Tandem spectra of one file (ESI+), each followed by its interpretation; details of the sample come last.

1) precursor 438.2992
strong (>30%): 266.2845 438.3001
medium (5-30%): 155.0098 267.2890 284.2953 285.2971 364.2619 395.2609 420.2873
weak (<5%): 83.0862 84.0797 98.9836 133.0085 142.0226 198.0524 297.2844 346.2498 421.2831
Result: Tentative: LPE O-16:1 (C21H44NO6P, [M+H]+). Class: ether lysophosphatidylethanolamine. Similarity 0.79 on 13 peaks. tR 4.9 min.
Assigned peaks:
- 83.0862 = C6H11+
- 84.0797 = C5H10N+
- 98.9836 = H4O4P+
- 155.0098 = C3H8O5P+
- 198.0524 = C5H13NO5P+
- 266.2845 = C18H36N+ (C3H9O6P lost)
- 284.2953 = C18H38NO+ (C3H7O5P lost)
- 364.2619 = C18H39NO4P+ (C3H6O2 lost)
- 420.2873 = C21H43NO5P+ (H2O lost)
- 438.3001 = C21H45NO6P+ (precursor)

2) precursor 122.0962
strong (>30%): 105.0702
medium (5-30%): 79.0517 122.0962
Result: Ion formula C8H12N+; adduct and structure open. Confidence 1.00. tR 5.9 min.
Assigned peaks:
- 105.0702 = C8H9+ (NH3 lost)
- 122.0962 = C8H12N+ (precursor)

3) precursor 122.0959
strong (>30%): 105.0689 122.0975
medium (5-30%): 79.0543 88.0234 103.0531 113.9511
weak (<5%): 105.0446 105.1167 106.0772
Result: Ion formula C8H12N+; adduct and structure open. Class: Benzene and substituted derivatives. Confidence 1.00. tR 6.0 min.
Assigned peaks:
- 79.0543 = C6H7+ (C2H5N lost)
- 105.0689 = C8H9+ (NH3 lost)
- 122.0975 = C8H12N+ (precursor)

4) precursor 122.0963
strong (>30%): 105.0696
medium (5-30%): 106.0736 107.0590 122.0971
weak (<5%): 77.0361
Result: Ion formula C8H12N+; adduct and structure open. Confidence 1.00. tR 4.4 min.
Assigned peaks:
- 105.0696 = C8H9+ (NH3 lost)
- 122.0971 = C8H12N+ (precursor)

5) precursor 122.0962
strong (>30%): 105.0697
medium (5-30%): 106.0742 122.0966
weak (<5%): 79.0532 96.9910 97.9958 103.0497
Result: Ion formula C8H12N+; adduct and structure open. Class: Benzene and substituted derivatives. Confidence 1.00. tR 3.8 min.
Assigned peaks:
- 79.0532 = C6H7+ (C2H5N lost)
- 105.0697 = C8H9+ (NH3 lost)
- 122.0966 = C8H12N+ (precursor)

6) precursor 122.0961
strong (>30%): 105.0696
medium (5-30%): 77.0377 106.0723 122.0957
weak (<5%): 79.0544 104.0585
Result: Ion formula C8H12N+; adduct and structure open. Class: Benzene and substituted derivatives. Confidence 1.00. tR 5.5 min.
Assigned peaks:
- 77.0377 = C6H5+ (C2H7N lost)
- 79.0544 = C6H7+ (C2H5N lost)
- 105.0696 = C8H9+ (NH3 lost)
- 122.0957 = C8H12N+ (precursor)

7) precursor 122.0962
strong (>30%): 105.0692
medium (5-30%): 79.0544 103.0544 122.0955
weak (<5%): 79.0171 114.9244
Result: Ion formula C8H12N+; adduct and structure open. Confidence 0.92. tR 4.3 min.
Assigned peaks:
- 79.0544 = C6H7+ (C2H5N lost)
- 105.0692 = C8H9+ (NH3 lost)
- 122.0955 = C8H12N+ (precursor)

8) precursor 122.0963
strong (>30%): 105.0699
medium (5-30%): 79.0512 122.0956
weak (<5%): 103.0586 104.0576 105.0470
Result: Ion formula C8H12N+; adduct and structure open. Confidence 1.00. tR 5.1 min.
Assigned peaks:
- 105.0699 = C8H9+ (NH3 lost)
- 122.0956 = C8H12N+ (precursor)

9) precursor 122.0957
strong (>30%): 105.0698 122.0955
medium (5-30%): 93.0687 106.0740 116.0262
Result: Ion formula C8H12N+; adduct and structure open. Confidence 0.90. tR 6.0 min.
Assigned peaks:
- 93.0687 = C7H9+ (CH3N lost)
- 105.0698 = C8H9+ (NH3 lost)
- 122.0955 = C8H12N+ (precursor)

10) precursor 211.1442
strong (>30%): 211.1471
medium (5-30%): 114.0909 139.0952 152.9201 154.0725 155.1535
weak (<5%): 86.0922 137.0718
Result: Unassigned. tR 5.1 min.

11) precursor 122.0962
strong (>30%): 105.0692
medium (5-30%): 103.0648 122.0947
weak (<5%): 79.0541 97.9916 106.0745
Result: Ion formula C8H12N+; adduct and structure open. Confidence 1.00. tR 5.9 min.
Assigned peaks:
- 105.0692 = C8H9+ (NH3 lost)
- 122.0947 = C8H12N+ (precursor)

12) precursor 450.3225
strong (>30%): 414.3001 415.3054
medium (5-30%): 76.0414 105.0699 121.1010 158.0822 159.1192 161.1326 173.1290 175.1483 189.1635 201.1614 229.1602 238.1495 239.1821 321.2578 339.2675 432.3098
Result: Level 3: C26H43NO5 | [M+H]+ | Glycoursodeoxycholic acid or isomer | CC(CCC(=O)NCC(=O)O)C1CCC2C3C(O)CC4CC(O)CCC4(C)C3CCC12C The isomer glycodeoxycholic acid (CC(CCC(=O)NCC(=O)O)C1CCC2C3CCC4CC(O)CCC4(C)C3CC(O)C12C) fits about as well. (Lipids and lipid-like molecules / Steroids and steroid derivatives). tR 3.6 min.
Assigned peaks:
- 121.1010 = C9H13+
- 161.1326 = C12H17+
- 175.1483 = C13H19+
- 189.1635 = C14H21+
- 321.2578 = C24H33+ (C2H11NO5 lost)
- 339.2675 = C24H35O+ (C2H9NO4 lost)
- 414.3001 = C26H40NO3+ (2 H2O lost)
- 432.3098 = C26H42NO4+ (H2O lost)

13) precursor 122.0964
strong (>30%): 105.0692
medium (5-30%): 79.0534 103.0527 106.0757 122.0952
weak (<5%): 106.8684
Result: Ion formula C8H12N+; adduct and structure open. Confidence 0.92. tR 5.0 min.
Assigned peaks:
- 79.0534 = C6H7+ (C2H5N lost)
- 105.0692 = C8H9+ (NH3 lost)
- 122.0952 = C8H12N+ (precursor)

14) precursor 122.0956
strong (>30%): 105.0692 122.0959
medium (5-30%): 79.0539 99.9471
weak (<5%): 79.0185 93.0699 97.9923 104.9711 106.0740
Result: Ion formula C8H12N+; adduct and structure open. Class: Benzene and substituted derivatives. Confidence 0.99. tR 4.6 min.
Assigned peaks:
- 79.0539 = C6H7+ (C2H5N lost)
- 93.0699 = C7H9+ (CH3N lost)
- 105.0692 = C8H9+ (NH3 lost)
- 122.0959 = C8H12N+ (precursor)

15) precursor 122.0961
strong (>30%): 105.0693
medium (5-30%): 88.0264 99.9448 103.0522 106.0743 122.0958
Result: Ion formula C8H12N+; adduct and structure open. Class: Benzene and substituted derivatives. Confidence 1.00. tR 5.5 min.
Assigned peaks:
- 105.0693 = C8H9+ (NH3 lost)
- 122.0958 = C8H12N+ (precursor)

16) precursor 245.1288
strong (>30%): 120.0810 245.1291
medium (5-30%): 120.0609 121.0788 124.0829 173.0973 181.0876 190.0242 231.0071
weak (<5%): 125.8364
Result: C14H17N2O2+; most likely C14H16N2O2 as [M+H]+. No structure assigned. Confidence 0.96. tR 4.1 min.
Assigned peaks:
- 181.0876 = C13H11N+•
- 245.1291 = C14H17N2O2+ (precursor)
Chance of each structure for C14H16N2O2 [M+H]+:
- cyclo(L-Phe-D-Pro), O=C1NC(Cc2ccccc2)C(=O)N2CCCC12: 0.35
- none of these: 0.65

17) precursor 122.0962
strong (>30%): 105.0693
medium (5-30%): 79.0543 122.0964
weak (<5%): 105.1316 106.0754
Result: Ion formula C8H12N+; adduct and structure open. Class: Benzene and substituted derivatives. Confidence 1.00. tR 5.8 min.
Assigned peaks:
- 79.0543 = C6H7+ (C2H5N lost)
- 105.0693 = C8H9+ (NH3 lost)
- 122.0964 = C8H12N+ (precursor)

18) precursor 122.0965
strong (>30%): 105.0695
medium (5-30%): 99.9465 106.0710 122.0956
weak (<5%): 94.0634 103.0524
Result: Ion formula C8H12N+; adduct and structure open. Class: Benzene and substituted derivatives. Confidence 1.00. tR 4.9 min.
Assigned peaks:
- 105.0695 = C8H9+ (NH3 lost)
- 122.0956 = C8H12N+ (precursor)

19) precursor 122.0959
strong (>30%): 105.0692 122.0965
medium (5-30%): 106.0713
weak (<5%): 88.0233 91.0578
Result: Ion formula C8H12N+; adduct and structure open. Confidence 0.92. tR 4.7 min.
Assigned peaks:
- 105.0692 = C8H9+ (NH3 lost)
- 122.0965 = C8H12N+ (precursor)

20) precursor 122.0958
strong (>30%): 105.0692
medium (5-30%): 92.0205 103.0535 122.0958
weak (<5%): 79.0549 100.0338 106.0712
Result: Ion formula C8H12N+; adduct and structure open. Class: Benzene and substituted derivatives. Confidence 1.00. tR 6.0 min.
Assigned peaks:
- 79.0549 = C6H7+ (C2H5N lost)
- 105.0692 = C8H9+ (NH3 lost)
- 122.0958 = C8H12N+ (precursor)

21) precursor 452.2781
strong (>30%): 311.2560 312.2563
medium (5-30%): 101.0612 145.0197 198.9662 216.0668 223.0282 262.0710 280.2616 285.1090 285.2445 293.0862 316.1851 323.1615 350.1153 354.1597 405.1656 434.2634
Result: LPE 16:1, C21H42NO7P, [M+H]+; lysophosphatidylethanolamine by its class-specific fragments. tR 4.3 min.
Assigned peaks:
- 280.2616 = C18H34NO+ (C3H9O6P lost)
- 285.1090 = C10H22O7P+ (C11H21N lost)
- 311.2560 = C19H35O3+ (C2H8NO4P lost)
- 323.1615 = C14H28O6P+ (C7H15NO lost)

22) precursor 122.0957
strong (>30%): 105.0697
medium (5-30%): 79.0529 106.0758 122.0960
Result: Ion formula C8H12N+; adduct and structure open. Class: Benzene and substituted derivatives. Confidence 1.00. tR 4.7 min.
Assigned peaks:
- 105.0697 = C8H9+ (NH3 lost)
- 122.0960 = C8H12N+ (precursor)

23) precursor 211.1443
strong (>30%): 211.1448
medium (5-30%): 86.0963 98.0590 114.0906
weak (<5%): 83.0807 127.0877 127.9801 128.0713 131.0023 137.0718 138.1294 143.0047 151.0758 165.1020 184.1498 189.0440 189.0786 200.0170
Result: Ion formula C11H19N2O2+; adduct and structure open. Confidence 0.99. tR 4.6 min.
Assigned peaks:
- 86.0963 = C5H12N+ (C6H7NO2 lost)
- 98.0590 = C5H8NO+ (C6H11NO lost)
- 114.0906 = C6H12NO+ (C5H7NO lost)
- 128.0713 = C6H10NO2+ (C5H9N lost)
- 151.0758 = C9H11O2+ (C2H8N2 lost)
- 165.1020 = C9H13N2O+ (C2H6O lost)
- 211.1448 = C11H19N2O2+ (precursor)
Chance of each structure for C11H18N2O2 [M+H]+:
- Cyclo(proline-leucine), CC(C)CC1NC(=O)C2CCCN2C1=O: 0.11
- CCCCC1NC(=O)C2CCCN2C1=O: 0.05
- none of these: 0.84

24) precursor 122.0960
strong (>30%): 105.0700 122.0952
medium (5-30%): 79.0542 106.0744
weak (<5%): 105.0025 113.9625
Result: Ion formula C8H12N+; adduct and structure open. Class: Benzene and substituted derivatives. Confidence 1.00. tR 3.8 min.
Assigned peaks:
- 79.0542 = C6H7+ (C2H5N lost)
- 105.0700 = C8H9+ (NH3 lost)
- 122.0952 = C8H12N+ (precursor)

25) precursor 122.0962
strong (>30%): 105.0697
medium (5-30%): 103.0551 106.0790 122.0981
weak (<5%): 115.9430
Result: Ion formula C8H12N+; adduct and structure open. Confidence 1.00. tR 5.4 min.
Assigned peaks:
- 105.0697 = C8H9+ (NH3 lost)

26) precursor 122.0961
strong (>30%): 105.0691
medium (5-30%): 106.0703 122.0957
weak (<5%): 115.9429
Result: Ion formula C8H12N+; adduct and structure open. Confidence 0.92. tR 6.0 min.
Assigned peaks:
- 105.0691 = C8H9+ (NH3 lost)
- 122.0957 = C8H12N+ (precursor)

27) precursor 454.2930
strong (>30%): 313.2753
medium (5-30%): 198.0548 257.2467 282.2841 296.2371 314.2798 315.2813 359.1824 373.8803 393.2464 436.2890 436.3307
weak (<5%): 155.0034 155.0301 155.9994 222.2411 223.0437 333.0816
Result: [M+H]+ of LPE 16:0, C21H44NO7P (rule-based lipid annotation). tR 4.7 min.
Assigned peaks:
- 257.2467 = C16H33O2+ (C5H12NO5P lost)

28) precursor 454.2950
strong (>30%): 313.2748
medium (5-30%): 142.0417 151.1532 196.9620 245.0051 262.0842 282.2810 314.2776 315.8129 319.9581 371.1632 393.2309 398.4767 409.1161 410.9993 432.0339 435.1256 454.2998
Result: [M+H]+ of LPE 16:0, C21H44NO7P (rule-based lipid annotation). tR 4.7 min.
Assigned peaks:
- 313.2748 = C19H37O3+ (C2H8NO4P lost)

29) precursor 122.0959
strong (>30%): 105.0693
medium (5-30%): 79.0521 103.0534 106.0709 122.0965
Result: Ion formula C8H12N+; adduct and structure open. Class: Benzene and substituted derivatives. Confidence 1.00. tR 5.9 min.
Assigned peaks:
- 105.0693 = C8H9+ (NH3 lost)
- 122.0965 = C8H12N+ (precursor)

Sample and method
Species named by the depositors: Homo sapiens
Instrument: maXis
Material: culture supernatant
Method: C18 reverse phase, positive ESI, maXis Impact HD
Setting: anaerobic
Extract: SPE, 100% methanol elution
Strain: Fusobacterium nucleatum subsp. animalis F0419
Medium: brain heart infusion broth
Data set: HMP cultures full set
